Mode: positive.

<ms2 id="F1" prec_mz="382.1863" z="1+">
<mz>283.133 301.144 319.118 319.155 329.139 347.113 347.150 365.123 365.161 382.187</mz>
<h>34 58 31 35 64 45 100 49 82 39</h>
<assignment>"C18H19O3+ loss of CH9NO4" "C18H21O4+ loss of CH7NO3" "C17H19O6+ loss of C2H9NO" "C18H23O5+ loss of CH5NO2" "C19H21O5+ loss of 2 H2O + NH3" "" "C19H23O6+ loss of H2O + NH3" "" "" "C19H28NO7+ precursor"</assignment>
</ms2>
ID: Ion C19H28NO7+, likely [M+NH4]+ of C19H24O7; structure open. tR 287 s.

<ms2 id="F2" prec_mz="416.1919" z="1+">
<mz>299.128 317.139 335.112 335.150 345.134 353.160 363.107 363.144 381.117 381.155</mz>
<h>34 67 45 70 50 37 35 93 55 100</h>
<assignment>"C18H19O4+" "C18H21O5+ loss of CH9NO4" "C17H19O7+ loss of C2H11NO2" "C18H23O6+ loss of CH7NO3" "C19H21O6+ loss of H9NO3" "C18H25O7+ loss of CH5NO2" "" "C19H23O7+ loss of 2 H2O + NH3" "" "C19H25O8+ loss of H2O + NH3"</assignment>
</ms2>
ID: Ion C19H30NO9+, likely [M+NH4]+ of C19H26O9; structure open. tR 288 s.

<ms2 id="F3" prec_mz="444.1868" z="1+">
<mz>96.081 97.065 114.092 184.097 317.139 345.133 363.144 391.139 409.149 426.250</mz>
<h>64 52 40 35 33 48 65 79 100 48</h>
<assignment>"" "C6H9O+" "" "C9H14NO3+" "C18H21O5+" "C19H21O6+ loss of CH9NO4" "C19H23O7+ loss of CH7NO3" "C20H23O8+ loss of 2 H2O + NH3" "C20H25O9+ loss of H2O + NH3" ""</assignment>
</ms2>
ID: The ion is C20H30NO10+. tR 287 s.

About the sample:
Source given for the study: environmental samples
Mass spectrometer: Q Exactive
Study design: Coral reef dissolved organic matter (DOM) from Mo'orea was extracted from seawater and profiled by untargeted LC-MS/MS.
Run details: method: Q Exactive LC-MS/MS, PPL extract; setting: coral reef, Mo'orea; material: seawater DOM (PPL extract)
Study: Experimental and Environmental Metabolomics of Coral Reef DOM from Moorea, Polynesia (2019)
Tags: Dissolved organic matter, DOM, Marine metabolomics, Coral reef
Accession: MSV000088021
